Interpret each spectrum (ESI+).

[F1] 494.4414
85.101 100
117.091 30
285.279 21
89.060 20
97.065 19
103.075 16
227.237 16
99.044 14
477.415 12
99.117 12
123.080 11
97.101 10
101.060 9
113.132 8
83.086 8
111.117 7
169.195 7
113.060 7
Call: Likely formula C27H56O6 ([M+NH4]+, ion C27H60NO6+). Class: Organooxygen compounds. Estimated probability 0.93. RT 6.1 min.
Annotated peaks: 477.415 C27H57O6+; 227.237 C15H31O+; 169.195 C12H25+; 117.091 C6H13O2+; 113.132 C8H17+; 113.060 C6H9O2+; 111.117 C8H15+; 103.075 C5H11O2+; 101.060 C5H9O2+; 99.117 C7H15+; 99.044 C5H7O2+; 97.101 C7H13+; 97.065 C6H9O+; 85.101 C6H13+; 83.086 C6H11+
Candidates for C27H56O6 [M+NH4]+, with the chance of each: 20% CCCCCCCCCCCCOCC(C)OCC(C)OCC(C)OCC(C)OCC(C)O (in silico); 7% CCCCCCCCCCCCOC(C)COC(C)COC(C)COC(C)COC(C)CO; 73% not listed

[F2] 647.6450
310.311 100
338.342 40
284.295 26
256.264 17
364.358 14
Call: Tentative composition C42H83N2O2+. Estimated probability 0.83. RT 6.1 min.
Annotated peaks: 364.358 C24H46NO+; 338.342 C22H44NO+; 310.311 C20H40NO+; 284.295 C18H38NO+; 256.264 C16H34NO+

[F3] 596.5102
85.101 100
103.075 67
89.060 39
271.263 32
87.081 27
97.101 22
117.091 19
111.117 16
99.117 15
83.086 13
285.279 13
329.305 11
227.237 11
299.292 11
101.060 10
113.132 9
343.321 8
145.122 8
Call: Likely formula C32H66O8 ([M+NH4]+, ion C32H70NO8+). Estimated probability 0.98. RT 6.1 min.
Annotated peaks: 285.279 C18H37O2+; 271.263 C17H35O2+; 227.237 C15H31O+; 145.122 C8H17O2+; 117.091 C6H13O2+; 113.132 C8H17+; 111.117 C8H15+; 103.075 C5H11O2+; 101.060 C5H9O2+; 99.117 C7H15+; 97.101 C7H13+; 87.081 C5H11O+; 85.101 C6H13+; 83.086 C6H11+

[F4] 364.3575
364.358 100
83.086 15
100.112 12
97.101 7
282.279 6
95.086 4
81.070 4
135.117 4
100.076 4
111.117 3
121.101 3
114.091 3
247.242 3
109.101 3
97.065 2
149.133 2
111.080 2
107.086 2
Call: Composition C24H46NO+; not identified further. Estimated probability 0.97. RT 6.1 min.
Annotated peaks: 364.358 C24H46NO+ precursor; 282.279 C18H36NO+; 247.242 C18H31+; 149.133 C11H17+; 135.117 C10H15+; 121.101 C9H13+; 114.091 C6H12NO+; 111.117 C8H15+; 111.080 C7H11O+; 109.101 C8H13+; 107.086 C8H11+; 100.112 C6H14N+; 100.076 C5H10NO+; 97.101 C7H13+; 97.065 C6H9O+; 95.086 C7H11+; 83.086 C6H11+; 81.070 C6H9+

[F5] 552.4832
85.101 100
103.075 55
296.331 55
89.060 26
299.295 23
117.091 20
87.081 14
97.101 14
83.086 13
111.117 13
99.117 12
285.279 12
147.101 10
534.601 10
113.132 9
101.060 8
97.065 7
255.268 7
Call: Composition C30H66NO7+; not identified further. Estimated probability 0.98. RT 6.1 min.
Annotated peaks: 299.295 C19H39O2+; 296.331 C20H42N+; 285.279 C18H37O2+; 255.268 C17H35O+; 147.101 C7H15O3+; 117.091 C6H13O2+; 113.132 C8H17+; 111.117 C8H15+; 103.075 C5H11O2+; 101.060 C5H9O2+; 99.117 C7H15+; 97.101 C7H13+; 97.065 C6H9O+; 87.081 C5H11O+; 85.101 C6H13+; 83.086 C6H11+

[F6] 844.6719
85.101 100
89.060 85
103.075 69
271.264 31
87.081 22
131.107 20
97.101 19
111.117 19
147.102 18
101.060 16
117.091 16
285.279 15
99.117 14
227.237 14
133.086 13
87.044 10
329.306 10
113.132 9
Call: Likely formula C44H90O13 ([M+NH4]+, ion C44H94NO13+). Estimated probability 0.98. RT 6.2 min.
Annotated peaks: 329.306 C20H41O3+; 285.279 C18H37O2+; 271.264 C17H35O2+; 227.237 C15H31O+; 147.102 C7H15O3+; 131.107 C7H15O2+; 117.091 C6H13O2+; 113.132 C8H17+; 111.117 C8H15+; 103.075 C5H11O2+; 101.060 C5H9O2+; 99.117 C7H15+; 97.101 C7H13+; 87.081 C5H11O+; 87.044 C4H7O2+; 85.101 C6H13+

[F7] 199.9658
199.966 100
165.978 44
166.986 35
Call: Likely formula C7H5NS3 ([M+H]+, ion C7H6NS3+). Estimated probability 0.95. RT 6.2 min.
Annotated peaks: 199.966 C7H6NS3+ precursor; 166.986 C7H5NS2+•; 165.978 C7H4NS2+
Candidates for C7H5NS3 [M+H]+, with the chance of each: 31% 2-(disulfanyl)-1,3-benzothiazole, SSc1nc2ccccc2s1; 69% not listed

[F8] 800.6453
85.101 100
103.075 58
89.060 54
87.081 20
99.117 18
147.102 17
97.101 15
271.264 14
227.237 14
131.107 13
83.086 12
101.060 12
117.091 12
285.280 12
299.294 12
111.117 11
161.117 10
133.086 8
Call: Likely formula C42H86O12 ([M+NH4]+, ion C42H90NO12+). Estimated probability 0.98. RT 6.2 min.
Annotated peaks: 299.294 C19H39O2+; 285.280 C18H37O2+; 271.264 C17H35O2+; 227.237 C15H31O+; 161.117 C8H17O3+; 147.102 C7H15O3+; 131.107 C7H15O2+; 117.091 C6H13O2+; 111.117 C8H15+; 103.075 C5H11O2+; 101.060 C5H9O2+; 99.117 C7H15+; 97.101 C7H13+; 87.081 C5H11O+; 85.101 C6H13+; 83.086 C6H11+

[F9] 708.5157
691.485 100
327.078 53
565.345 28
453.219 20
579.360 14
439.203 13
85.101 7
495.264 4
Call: Not annotated. RT 6.3 min.

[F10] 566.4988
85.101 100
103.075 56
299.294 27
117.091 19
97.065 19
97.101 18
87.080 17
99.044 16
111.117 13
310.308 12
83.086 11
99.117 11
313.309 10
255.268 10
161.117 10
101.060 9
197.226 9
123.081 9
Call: Likely formula C31H64O7 ([M+NH4]+, ion C31H68NO7+). Estimated probability 0.92. RT 6.3 min.
Annotated peaks: 299.294 C19H39O2+; 255.268 C17H35O+; 197.226 C14H29+; 161.117 C8H17O3+; 117.091 C6H13O2+; 111.117 C8H15+; 103.075 C5H11O2+; 101.060 C5H9O2+; 99.117 C7H15+; 99.044 C5H7O2+; 97.101 C7H13+; 97.065 C6H9O+; 87.080 C5H11O+; 85.101 C6H13+; 83.086 C6H11+

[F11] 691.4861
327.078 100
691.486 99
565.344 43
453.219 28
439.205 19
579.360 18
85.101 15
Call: Not annotated. RT 6.3 min.

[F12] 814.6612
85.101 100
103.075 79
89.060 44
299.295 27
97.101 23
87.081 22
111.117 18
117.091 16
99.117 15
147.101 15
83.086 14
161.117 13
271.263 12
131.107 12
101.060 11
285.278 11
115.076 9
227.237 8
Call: Likely formula C43H88O12 ([M+NH4]+, ion C43H92NO12+). Class: Organooxygen compounds. Estimated probability 0.97. RT 6.4 min.
Annotated peaks: 299.295 C19H39O2+; 271.263 C17H35O2+; 227.237 C15H31O+; 161.117 C8H17O3+; 147.101 C7H15O3+; 131.107 C7H15O2+; 117.091 C6H13O2+; 115.076 C6H11O2+; 111.117 C8H15+; 103.075 C5H11O2+; 101.060 C5H9O2+; 99.117 C7H15+; 97.101 C7H13+; 87.081 C5H11O+; 85.101 C6H13+; 83.086 C6H11+

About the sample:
Sample origin: Marinobacter
Acquired on: Q Exactive
Preparation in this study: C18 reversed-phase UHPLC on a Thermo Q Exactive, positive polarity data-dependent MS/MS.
Treatment: iron 3 mM
Title: Bacterial inhibitory zone exp 20190118
MassIVE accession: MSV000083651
